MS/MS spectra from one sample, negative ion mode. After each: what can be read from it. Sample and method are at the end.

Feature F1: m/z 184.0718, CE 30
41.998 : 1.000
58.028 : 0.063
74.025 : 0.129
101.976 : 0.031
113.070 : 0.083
Ion formula probably C7H10N3O3-. Confidence 0.68. Retention 4.1 min.
Possible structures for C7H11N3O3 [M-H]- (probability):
  N#CCCC(N)C(=O)NCC(=O)O (in silico), p=0.10
  NC1=NC(C(=O)NCC(=O)O)CC1 (in silico), p=0.03
  not listed, p=0.87

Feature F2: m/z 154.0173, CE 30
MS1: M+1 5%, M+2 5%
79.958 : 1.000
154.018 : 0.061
Likely formula C3H9NO4S ([M-H]-, ion C3H8NO4S-). Confidence 0.96. Retention 4.7 min.

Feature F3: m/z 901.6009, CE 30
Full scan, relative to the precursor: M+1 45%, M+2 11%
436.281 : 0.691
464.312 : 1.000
The ion is C44H91N2O12P2-. This ion alone may not settle the call. Confidence 0.94. Retention 3.0 min.

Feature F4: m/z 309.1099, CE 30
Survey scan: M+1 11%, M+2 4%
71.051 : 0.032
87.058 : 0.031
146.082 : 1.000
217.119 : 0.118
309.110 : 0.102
Likely formula C11H22N2O6S ([M-H]-, ion C11H21N2O6S-). Class: Carboxylic acids and derivatives. Confidence 0.99. Retention 4.5 min.
Possible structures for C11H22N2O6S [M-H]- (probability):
  CC(C)(CO)C(O)C(=O)NCCC(=O)NCCS(=O)O (in silico), p=0.23
  not listed, p=0.77

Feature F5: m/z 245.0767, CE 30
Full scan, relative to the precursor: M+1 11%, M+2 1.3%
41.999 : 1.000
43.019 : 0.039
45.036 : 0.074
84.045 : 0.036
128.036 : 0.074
Likely formula C9H14N2O6 ([M-H]-, ion C9H13N2O6-). Confidence 0.95. Retention 3.4 min.
Possible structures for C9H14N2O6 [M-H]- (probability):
  CCOC(=O)C(=O)NC(CCC(N)=O)C(=O)O (in silico), p=0.19
  not listed, p=0.81

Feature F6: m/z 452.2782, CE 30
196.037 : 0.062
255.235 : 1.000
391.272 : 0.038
Lipid: LPE 16:0 (C21H44NO7P, [M-H]-). Branching and the place of the chain on the backbone are not determined. Retention 3.2 min.

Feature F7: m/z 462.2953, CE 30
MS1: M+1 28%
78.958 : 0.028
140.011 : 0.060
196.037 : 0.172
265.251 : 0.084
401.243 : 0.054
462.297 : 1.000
The ion is C23H45NO6P-. Class: Glycerophospholipids. Confidence 0.99. Retention 3.0 min.

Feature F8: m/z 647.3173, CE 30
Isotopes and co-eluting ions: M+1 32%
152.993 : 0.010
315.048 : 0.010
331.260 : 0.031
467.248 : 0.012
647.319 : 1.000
The ion is C31H52O12P-. Confidence 1.00. Retention 3.8 min.

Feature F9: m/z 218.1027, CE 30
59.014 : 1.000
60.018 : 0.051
The ion is C9H16NO5-. Confidence 0.98. Retention 4.8 min.

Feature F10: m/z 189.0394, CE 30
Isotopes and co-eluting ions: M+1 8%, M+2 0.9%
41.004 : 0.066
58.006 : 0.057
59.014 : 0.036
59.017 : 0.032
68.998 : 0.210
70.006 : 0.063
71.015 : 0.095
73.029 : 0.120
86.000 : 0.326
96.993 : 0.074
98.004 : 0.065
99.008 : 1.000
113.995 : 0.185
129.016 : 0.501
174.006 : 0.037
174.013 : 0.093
The ion is C7H9O6-. Confidence 0.91. Retention 3.6 min.

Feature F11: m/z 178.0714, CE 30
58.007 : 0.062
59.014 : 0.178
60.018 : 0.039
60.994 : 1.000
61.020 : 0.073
Main product ions: 60.994 CHO3-, 59.014 C2H3O2-. The ion is C6H12NO5-. Confidence 0.99. Retention 4.4 min.

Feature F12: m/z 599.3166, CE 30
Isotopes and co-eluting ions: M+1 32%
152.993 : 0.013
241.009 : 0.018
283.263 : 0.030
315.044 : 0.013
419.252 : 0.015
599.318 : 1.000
Level 3: LPI 18:0 | C27H53O12P | [M-H]-. Retention 3.9 min.

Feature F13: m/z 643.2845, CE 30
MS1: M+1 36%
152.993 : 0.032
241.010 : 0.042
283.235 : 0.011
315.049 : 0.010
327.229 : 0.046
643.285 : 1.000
Level 3: LPI 22:6 | C31H49O12P | [M-H]-. Retention 3.7 min.

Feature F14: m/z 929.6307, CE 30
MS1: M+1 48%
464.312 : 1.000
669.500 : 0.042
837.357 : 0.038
The ion is C46H95N2O12P2-. Class: Glycerophospholipids. This ion alone may not settle the call. Confidence 0.98. Retention 3.0 min.

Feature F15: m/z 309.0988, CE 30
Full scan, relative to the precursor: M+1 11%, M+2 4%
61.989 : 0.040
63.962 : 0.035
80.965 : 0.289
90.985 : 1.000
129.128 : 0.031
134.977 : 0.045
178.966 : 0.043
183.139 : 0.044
Assigned ions: 134.977 C3H3O4S-, 90.985 C2H3O2S-, 80.965 HO3S-. Likely formula C12H22O7S ([M-H]-, ion C12H21O7S-). Confidence 0.98. Retention 3.3 min.
Possible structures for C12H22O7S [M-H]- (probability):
  4-(2-ethylhexoxy)-4-oxo-2-sulfobutanoic acid, CCCCC(CC)COC(=O)CC(C(=O)O)S(=O)(=O)O, p=0.16
  4-(2-ethylhexoxy)-4-oxo-3-sulfobutanoic acid, CCCCC(CC)COC(=O)C(CC(=O)O)S(=O)(=O)O, p=0.12
  4-octoxy-4-oxo-3-sulfobutanoic acid, CCCCCCCCOC(=O)C(CC(=O)O)S(=O)(=O)O, p=0.08
  4-octan-2-yloxy-4-oxo-3-sulfobutanoic acid, CCCCCCC(C)OC(=O)C(CC(=O)O)S(=O)(=O)O, p=0.05
  not listed, p=0.59

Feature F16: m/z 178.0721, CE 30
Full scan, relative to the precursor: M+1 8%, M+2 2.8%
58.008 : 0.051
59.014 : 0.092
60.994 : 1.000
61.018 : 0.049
The ion is C6H12NO5-. Confidence 0.99. Retention 4.4 min.

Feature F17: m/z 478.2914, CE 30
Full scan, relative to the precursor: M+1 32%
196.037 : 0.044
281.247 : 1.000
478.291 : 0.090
Assigned ions: 281.247 C18H33O2-, 196.037 C5H11NO5P-. Lipid: LPE 18:1 (C23H46NO7P, [M-H]-). Retention 3.1 min.

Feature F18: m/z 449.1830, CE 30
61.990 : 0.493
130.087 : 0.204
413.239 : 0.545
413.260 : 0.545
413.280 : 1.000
Not annotated. Retention 3.3 min.

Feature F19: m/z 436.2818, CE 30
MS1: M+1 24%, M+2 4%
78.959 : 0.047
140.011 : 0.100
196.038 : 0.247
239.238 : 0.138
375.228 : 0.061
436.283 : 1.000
Main product ions: 375.228 C19H36O5P-, 239.238 C16H31O-, 196.038 C5H11NO5P-, 140.011 C2H7NO4P-, 78.959 O3P-. The ion is C21H43NO6P-. Class: Glycerophospholipids. Confidence 1.00. Retention 3.0 min.

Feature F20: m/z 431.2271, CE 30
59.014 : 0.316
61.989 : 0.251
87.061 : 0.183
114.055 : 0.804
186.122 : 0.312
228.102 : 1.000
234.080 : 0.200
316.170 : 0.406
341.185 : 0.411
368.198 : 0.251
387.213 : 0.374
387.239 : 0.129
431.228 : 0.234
Main product ions: 368.198 C21H26N3O3-, 228.102 C14H14NO2-, 114.055 C5H8NO2-, 59.014 C2H3O2-. The ion is C22H31N4O5-. Class: Polypeptides. Confidence 0.98. Retention 4.1 min.

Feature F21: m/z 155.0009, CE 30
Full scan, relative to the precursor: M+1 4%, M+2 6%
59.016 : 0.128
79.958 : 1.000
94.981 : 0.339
The ion is C3H7O5S-. Confidence 1.00. Retention 3.4 min.

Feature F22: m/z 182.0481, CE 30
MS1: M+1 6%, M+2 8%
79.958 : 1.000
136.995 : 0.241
Likely formula C5H13NO4S ([M-H]-, ion C5H12NO4S-). Confidence 0.98. Retention 3.9 min.
Possible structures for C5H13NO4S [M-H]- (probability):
  CN(C)C(O)CCS(=O)(=O)O (in silico), p=0.14
  not listed, p=0.86

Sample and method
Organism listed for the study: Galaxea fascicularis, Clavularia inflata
Acquired on: ABI Sciex 6600 TripleTOF
Treatment: control (27 °C)
Time: 72 h
Material: whole coral holobiont
Method: HILIC, negative mode
This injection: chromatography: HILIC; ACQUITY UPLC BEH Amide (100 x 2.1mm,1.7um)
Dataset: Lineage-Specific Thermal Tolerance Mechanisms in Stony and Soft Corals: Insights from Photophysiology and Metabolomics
